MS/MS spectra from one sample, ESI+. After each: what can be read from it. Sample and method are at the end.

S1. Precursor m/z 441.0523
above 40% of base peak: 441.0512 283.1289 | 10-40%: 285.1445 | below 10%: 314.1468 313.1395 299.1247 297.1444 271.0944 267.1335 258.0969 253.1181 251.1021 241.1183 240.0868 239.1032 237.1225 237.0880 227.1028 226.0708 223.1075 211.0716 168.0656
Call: Not annotated. Observed at 150 s.

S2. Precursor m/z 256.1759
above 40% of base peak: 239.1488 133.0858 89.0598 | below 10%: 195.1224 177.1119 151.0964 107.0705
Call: C10H22O6, seen as [M+NH4]+; assigned to pentaethylene glycol, OCCOCCOCCOCCOCCO. Confidence 0.91. Observed at 141 s.
Assigned peaks: 239.1488: C10H23O6+; 177.1119: C8H17O4+ from *CCOCCOCCOCCO; 151.0964: C6H15O4+ from *OCCOCCOCCO; 133.0858: C6H13O3+ from *CCOCCOCCO; 107.0705: C4H11O3+ from *OCCOCCO; 89.0598: C4H9O2+ from *CCOCCO
Chance of each structure for C10H22O6 [M+NH4]+: pentaethylene glycol, OCCOCCOCCOCCOCCO: 0.91; other: 0.09

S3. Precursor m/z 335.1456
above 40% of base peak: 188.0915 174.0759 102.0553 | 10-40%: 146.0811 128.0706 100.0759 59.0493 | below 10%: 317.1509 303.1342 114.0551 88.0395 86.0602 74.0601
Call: Ion C13H23N2O8+, likely [M+H]+ of C13H22N2O8; structure open. Likely class: Carboxylic acids and derivatives. Confidence 0.99. Observed at 160 s.
Assigned peaks: 188.0915: C8H14NO4+; 174.0759: C7H12NO4+; 146.0811: C6H12NO3+; 128.0706: C6H10NO2+; 114.0551: C5H8NO2+; 102.0553: C4H8NO2+; 100.0759: C5H10NO+; 88.0395: C3H6NO2+; 86.0602: C4H8NO+; 59.0493: C3H7O+
Chance of each structure for C13H22N2O8 [M+H]+: COC(=O)CN(CCN(CC(=O)OC)CC(=O)OC)CC(=O)O: 0.31; other: 0.69

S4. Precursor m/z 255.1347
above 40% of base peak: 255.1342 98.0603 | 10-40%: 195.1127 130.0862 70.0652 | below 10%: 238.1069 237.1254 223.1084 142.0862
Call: Ion formula C12H19N2O4+; adduct and structure open. Confidence 1.00. Observed at 150 s.
Assigned peaks: 255.1342: C12H19N2O4+ (precursor); 195.1127: C10H15N2O2+; 130.0862: C6H12NO2+; 98.0603: C5H8NO+; 70.0652: C4H8N+

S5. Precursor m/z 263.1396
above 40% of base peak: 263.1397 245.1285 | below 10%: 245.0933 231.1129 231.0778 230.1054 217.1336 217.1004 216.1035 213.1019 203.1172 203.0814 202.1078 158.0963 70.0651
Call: Ion formula C14H19N2O3+; adduct and structure open. Confidence 1.00. Observed at 161 s.
Assigned peaks: 263.1397: C14H19N2O3+ (precursor); 245.1285: C14H17N2O2+; 231.1129: C13H15N2O2+; 217.1336: C13H17N2O+; 213.1019: C13H13N2O+

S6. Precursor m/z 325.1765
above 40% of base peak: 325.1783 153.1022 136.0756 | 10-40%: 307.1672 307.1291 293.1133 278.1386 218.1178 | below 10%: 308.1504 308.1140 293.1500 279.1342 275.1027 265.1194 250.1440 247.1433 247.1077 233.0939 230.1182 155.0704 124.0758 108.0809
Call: Unassigned. Observed at 161 s.

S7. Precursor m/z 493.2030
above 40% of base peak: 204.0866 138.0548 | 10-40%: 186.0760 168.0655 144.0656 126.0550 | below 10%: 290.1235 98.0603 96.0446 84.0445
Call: Ion C20H33N2O12+, likely [M+H]+ of C20H32N2O12; structure open. Likely class: Organooxygen compounds. Confidence 0.93. Observed at 146 s.
Assigned peaks: 204.0866: C8H14NO5+; 186.0760: C8H12NO4+; 168.0655: C8H10NO3+; 144.0656: C6H10NO3+; 138.0548: C7H8NO2+; 126.0550: C6H8NO2+; 98.0603: C5H8NO+; 84.0445: C4H6NO+

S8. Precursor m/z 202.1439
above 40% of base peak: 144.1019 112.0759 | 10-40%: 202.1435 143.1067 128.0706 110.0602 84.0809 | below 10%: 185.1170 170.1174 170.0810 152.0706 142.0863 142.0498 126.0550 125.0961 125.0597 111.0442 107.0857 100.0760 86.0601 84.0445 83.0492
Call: Ion C10H20NO3+, likely [M+H]+ of C10H19NO3; structure open. Confidence 0.85. Observed at 145 s.
Assigned peaks: 202.1435: C10H20NO3+ (precursor); 185.1170: C10H17O3+; 144.1019: C7H14NO2+; 143.1067: C8H15O2+; 142.0863: C7H12NO2+; 128.0706: C6H10NO2+; 125.0961: C8H13O+; 125.0597: C7H9O2+; 112.0759: C6H10NO+; 111.0442: C6H7O2+; 110.0602: C6H8NO+; 84.0809: C5H10N+; 83.0492: C5H7O+

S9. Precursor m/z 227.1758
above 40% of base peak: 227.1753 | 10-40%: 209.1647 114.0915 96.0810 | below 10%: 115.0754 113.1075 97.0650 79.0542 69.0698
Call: Ion formula C12H23N2O2+; adduct and structure open. Confidence 0.99. Observed at 146 s.
Assigned peaks: 227.1753: C12H23N2O2+ (precursor); 209.1647: C12H21N2O+; 115.0754: C6H11O2+; 114.0915: C6H12NO+; 113.1075: C6H13N2+; 97.0650: C6H9O+; 96.0810: C6H10N+; 79.0542: C6H7+; 69.0698: C5H9+

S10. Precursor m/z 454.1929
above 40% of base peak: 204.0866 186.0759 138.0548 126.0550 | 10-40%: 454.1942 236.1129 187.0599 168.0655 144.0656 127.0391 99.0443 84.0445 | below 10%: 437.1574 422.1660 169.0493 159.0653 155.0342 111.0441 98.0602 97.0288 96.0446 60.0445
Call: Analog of Glycan Lacto-N-biose (CC(=O)NC1C(O)OC(CO)C(O)C1OC1OC(CO)C(O)C(O)C1O); mass difference +70.0419, +C4H6O. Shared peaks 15, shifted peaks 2. That gives C18H31NO12 ([M+H]+). The link is tentative. Observed at 162 s.
Assigned peaks: 454.1942: C18H32NO12+ (precursor); 236.1129: C9H18NO6+; 204.0866: C8H14NO5+; 186.0759: C8H12NO4+; 168.0655: C8H10NO3+; 144.0656: C6H10NO3+; 138.0548: C7H8NO2+; 127.0391: C6H7O3+; 126.0550: C6H8NO2+; 99.0443: C5H7O2+; 98.0602: C5H8NO+; 97.0288: C5H5O2+; 96.0446: C5H6NO+; 84.0445: C4H6NO+; 60.0445: C2H6NO+

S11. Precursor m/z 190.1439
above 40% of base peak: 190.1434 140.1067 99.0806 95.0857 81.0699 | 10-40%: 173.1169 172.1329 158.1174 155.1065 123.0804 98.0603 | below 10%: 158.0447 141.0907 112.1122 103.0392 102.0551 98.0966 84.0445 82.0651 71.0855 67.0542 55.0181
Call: Ion formula C9H20NO3+; adduct and structure open. Confidence 1.00. Observed at 145 s.
Assigned peaks: 190.1434: C9H20NO3+ (precursor); 173.1169: C9H17O3+; 172.1329: C9H18NO2+; 158.1174: C8H16NO2+; 155.1065: C9H15O2+; 140.1067: C8H14NO+; 112.1122: C7H14N+; 99.0806: C6H11O+; 98.0966: C6H12N+; 98.0603: C5H8NO+; 95.0857: C7H11+; 84.0445: C4H6NO+; 81.0699: C6H9+; 71.0855: C5H11+; 55.0181: C3H3O+

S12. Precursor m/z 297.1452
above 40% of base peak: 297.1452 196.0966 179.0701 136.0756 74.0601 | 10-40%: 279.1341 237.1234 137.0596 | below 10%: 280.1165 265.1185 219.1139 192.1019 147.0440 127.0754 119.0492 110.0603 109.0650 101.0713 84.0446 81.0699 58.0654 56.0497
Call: Ion C14H21N2O5+, likely [M+H]+ of C14H20N2O5; structure open. Likely class: Carboxylic acids and derivatives. Confidence 0.97. Observed at 154 s.
Assigned peaks: 297.1452: C14H21N2O5+ (precursor); 279.1341: C14H19N2O4+; 265.1185: C13H17N2O4+; 237.1234: C12H17N2O3+; 196.0966: C10H14NO3+; 179.0701: C10H11O3+; 137.0596: C8H9O2+; 136.0756: C8H10NO+; 127.0754: C7H11O2+; 84.0446: C4H6NO+; 74.0601: C3H8NO+; 58.0654: C3H8N+; 56.0497: C3H6N+
Chance of each structure for C14H20N2O5 [M+H]+: COC(=O)C(Cc1ccc(O)cc1)NC(=O)C(N)C(C)O (in silico): 0.22; other: 0.78

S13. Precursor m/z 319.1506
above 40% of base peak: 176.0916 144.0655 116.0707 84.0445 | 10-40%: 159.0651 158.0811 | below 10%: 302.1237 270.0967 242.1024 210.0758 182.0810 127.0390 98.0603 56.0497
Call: Ion C13H23N2O7+, likely [M+H]+ of C13H22N2O7; structure open. Likely class: Carboxylic acids and derivatives. Confidence 0.88. Observed at 143 s.
Assigned peaks: 302.1237: C13H20NO7+; 242.1024: C11H16NO5+; 182.0810: C9H12NO3+; 176.0916: C7H14NO4+; 159.0651: C7H11O4+; 158.0811: C7H12NO3+; 144.0655: C6H10NO3+; 116.0707: C5H10NO2+; 84.0445: C4H6NO+
Chance of each structure for C13H22N2O7 [M+H]+: COC(=O)CCC(NC(=O)CCC(N)C(=O)OC)C(=O)OC: 0.47; other: 0.53

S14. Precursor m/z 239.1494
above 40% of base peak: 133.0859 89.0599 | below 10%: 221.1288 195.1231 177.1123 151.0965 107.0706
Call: Ion formula C10H23O6+; adduct and structure open. Likely class: Organooxygen compounds. Confidence 1.00. Observed at 147 s.
Assigned peaks: 177.1123: C8H17O4+; 133.0859: C6H13O3+; 107.0706: C4H11O3+; 89.0599: C4H9O2+

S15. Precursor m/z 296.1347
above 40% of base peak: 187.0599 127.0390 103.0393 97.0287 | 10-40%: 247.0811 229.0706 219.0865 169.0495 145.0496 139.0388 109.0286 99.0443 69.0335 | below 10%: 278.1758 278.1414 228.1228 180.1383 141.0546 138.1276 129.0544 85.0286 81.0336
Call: Ion C11H22NO8+, likely [M+NH4]+ of C11H18O8; structure open. Confidence 0.97. Observed at 141 s.
Assigned peaks: 247.0811: C10H15O7+; 229.0706: C10H13O6+; 219.0865: C9H15O6+; 187.0599: C8H11O5+; 169.0495: C8H9O4+; 145.0496: C6H9O4+; 141.0546: C7H9O3+; 139.0388: C7H7O3+; 129.0544: C6H9O3+; 127.0390: C6H7O3+; 109.0286: C6H5O2+; 103.0393: C4H7O3+; 99.0443: C5H7O2+; 97.0287: C5H5O2+; 85.0286: C4H5O2+; 81.0336: C5H5O+; 69.0335: C4H5O+

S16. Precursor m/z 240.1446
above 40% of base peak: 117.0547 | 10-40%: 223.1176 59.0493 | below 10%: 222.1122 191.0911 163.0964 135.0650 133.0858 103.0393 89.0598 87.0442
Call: Ion formula C9H22NO6+; adduct and structure open. Likely class: Carboxylic acids and derivatives. Confidence 1.00. Observed at 164 s.
Assigned peaks: 223.1176: C9H19O6+; 163.0964: C7H15O4+; 117.0547: C5H9O3+; 89.0598: C4H9O2+; 87.0442: C4H7O2+; 59.0493: C3H7O+

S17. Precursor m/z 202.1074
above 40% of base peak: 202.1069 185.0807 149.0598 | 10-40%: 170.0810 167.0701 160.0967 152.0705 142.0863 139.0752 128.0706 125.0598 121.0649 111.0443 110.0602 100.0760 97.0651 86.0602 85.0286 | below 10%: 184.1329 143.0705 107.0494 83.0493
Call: Ion formula C9H16NO4+; adduct and structure open. Confidence 0.97. Observed at 162 s.
Assigned peaks: 202.1069: C9H16NO4+ (precursor); 185.0807: C9H13O4+; 170.0810: C8H12NO3+; 167.0701: C9H11O3+; 160.0967: C7H14NO3+; 152.0705: C8H10NO2+; 149.0598: C9H9O2+; 143.0705: C7H11O3+; 142.0863: C7H12NO2+; 139.0752: C8H11O2+; 128.0706: C6H10NO2+; 125.0598: C7H9O2+; 121.0649: C8H9O+; 111.0443: C6H7O2+; 110.0602: C6H8NO+; 107.0494: C7H7O+; 100.0760: C5H10NO+; 97.0651: C6H9O+; 86.0602: C4H8NO+; 85.0286: C4H5O2+; 83.0493: C5H7O+

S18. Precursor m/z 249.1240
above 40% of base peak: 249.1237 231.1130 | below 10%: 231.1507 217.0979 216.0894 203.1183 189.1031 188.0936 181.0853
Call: Ion C13H17N2O3+, likely [M+H]+ of C13H16N2O3; structure open. Confidence 0.73. Observed at 159 s.
Assigned peaks: 249.1237: C13H17N2O3+ (precursor); 231.1130: C13H15N2O2+; 217.0979: C12H13N2O2+; 203.1183: C12H15N2O+
Chance of each structure for C13H16N2O3 [M+H]+: CC1=C(N2CC2)C(=O)C(CCO)=C(N2CC2)C1=O: 0.07; Cc1c(CO)c2c(n1C)C(=O)C=C(N(C)C)C2=O: 0.07; other: 0.86

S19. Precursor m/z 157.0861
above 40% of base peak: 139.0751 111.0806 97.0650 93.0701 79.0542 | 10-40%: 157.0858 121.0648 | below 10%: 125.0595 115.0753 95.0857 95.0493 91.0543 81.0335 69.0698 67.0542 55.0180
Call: Ion formula C8H13O3+; adduct and structure open. Confidence 1.00. Observed at 163 s.
Assigned peaks: 157.0858: C8H13O3+ (precursor); 139.0751: C8H11O2+; 121.0648: C8H9O+; 111.0806: C7H11O+; 97.0650: C6H9O+; 95.0857: C7H11+; 93.0701: C7H9+; 79.0542: C6H7+; 69.0698: C5H9+

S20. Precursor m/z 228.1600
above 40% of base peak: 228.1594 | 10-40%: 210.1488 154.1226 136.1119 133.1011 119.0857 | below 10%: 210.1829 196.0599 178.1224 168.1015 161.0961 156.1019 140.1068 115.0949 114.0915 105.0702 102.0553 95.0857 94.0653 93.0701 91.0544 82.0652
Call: Ion C12H22NO3+, likely [M+H]+ of C12H21NO3; structure open. Confidence 0.93. Observed at 158 s.
Assigned peaks: 228.1594: C12H22NO3+ (precursor); 210.1488: C12H20NO2+; 178.1224: C11H16NO+; 168.1015: C9H14NO2+; 161.0961: C11H13O+; 156.1019: C8H14NO2+; 154.1226: C9H16NO+; 140.1068: C8H14NO+; 136.1119: C9H14N+; 133.1011: C10H13+; 119.0857: C9H11+; 114.0915: C6H12NO+; 105.0702: C8H9+; 102.0553: C4H8NO2+; 95.0857: C7H11+; 94.0653: C6H8N+; 93.0701: C7H9+; 91.0544: C7H7+; 82.0652: C5H8N+

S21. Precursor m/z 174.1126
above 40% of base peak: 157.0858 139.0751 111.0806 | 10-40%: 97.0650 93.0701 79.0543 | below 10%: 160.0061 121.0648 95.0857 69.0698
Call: Ion C8H16NO3+, likely [M+NH4]+ of C8H12O3; structure open. Confidence 0.93. Observed at 163 s.
Assigned peaks: 157.0858: C8H13O3+; 139.0751: C8H11O2+; 121.0648: C8H9O+; 111.0806: C7H11O+; 97.0650: C6H9O+; 93.0701: C7H9+; 79.0543: C6H7+

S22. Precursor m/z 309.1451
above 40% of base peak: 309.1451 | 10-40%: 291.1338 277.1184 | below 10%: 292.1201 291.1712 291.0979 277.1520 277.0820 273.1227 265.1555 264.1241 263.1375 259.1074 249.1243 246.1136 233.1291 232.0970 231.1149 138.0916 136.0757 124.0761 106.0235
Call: Ion formula C15H21N2O5+; adduct and structure open. Confidence 1.00. Observed at 164 s.
Assigned peaks: 309.1451: C15H21N2O5+ (precursor); 291.1338: C15H19N2O4+; 277.1184: C14H17N2O4+; 273.1227: C15H17N2O3+; 265.1555: C14H21N2O3+; 264.1241: C14H18NO4+; 259.1074: C14H15N2O3+; 249.1243: C13H17N2O3+; 246.1136: C14H16NO3+; 233.1291: C13H17N2O2+; 232.0970: C13H14NO3+; 138.0916: C8H12NO+; 136.0757: C8H10NO+; 124.0761: C7H10NO+

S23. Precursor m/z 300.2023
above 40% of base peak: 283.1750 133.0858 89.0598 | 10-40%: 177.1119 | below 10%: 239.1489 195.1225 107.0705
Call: C12H26O7, seen as [M+NH4]+; assigned to Hexaethylene glycol, OCCOCCOCCOCCOCCOCCO. Confidence 0.95. Observed at 162 s.
Assigned peaks: 283.1750: C12H27O7+; 133.0858: C6H13O3+ from *CCOCCOCCO; 89.0598: C4H9O2+ from *CCOCCO
Chance of each structure for C12H26O7 [M+NH4]+: Hexaethylene glycol, OCCOCCOCCOCCOCCOCCO: 0.95; other: 0.05

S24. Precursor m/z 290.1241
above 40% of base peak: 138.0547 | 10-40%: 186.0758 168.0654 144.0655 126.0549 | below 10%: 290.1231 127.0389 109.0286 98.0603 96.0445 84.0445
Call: Ion formula C12H20NO7+; adduct and structure open. Likely class: Organooxygen compounds. Confidence 1.00. Observed at 153 s.
Assigned peaks: 290.1231: C12H20NO7+ (precursor); 186.0758: C8H12NO4+; 168.0654: C8H10NO3+; 144.0655: C6H10NO3+; 138.0547: C7H8NO2+; 126.0549: C6H8NO2+; 98.0603: C5H8NO+; 96.0445: C5H6NO+; 84.0445: C4H6NO+

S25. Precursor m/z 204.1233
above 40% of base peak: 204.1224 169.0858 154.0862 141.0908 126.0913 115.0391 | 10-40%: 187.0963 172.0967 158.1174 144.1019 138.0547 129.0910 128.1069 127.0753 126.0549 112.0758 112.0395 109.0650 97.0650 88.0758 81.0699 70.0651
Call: Ion formula C9H18NO4+; adduct and structure open. Confidence 1.00. Observed at 142 s.
Assigned peaks: 204.1224: C9H18NO4+ (precursor); 187.0963: C9H15O4+; 172.0967: C8H14NO3+; 169.0858: C9H13O3+; 158.1174: C8H16NO2+; 154.0862: C8H12NO2+; 141.0908: C8H13O2+; 129.0910: C7H13O2+; 127.0753: C7H11O2+; 115.0391: C5H7O3+; 109.0650: C7H9O+; 97.0650: C6H9O+; 81.0699: C6H9+

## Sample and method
Listed for the study as a whole: environmental samples, Synechococcus
Mass spectrometer: Q Exactive
Method: positive mode, Q Exactive, MS2 DDA
Material: marine DOM extract with 45 ug/mL algae extract added
Study: DOM LCMS Interlab Ring Trial - Lab 2
Keywords: Interlab DOM LCMS ring trial
Repository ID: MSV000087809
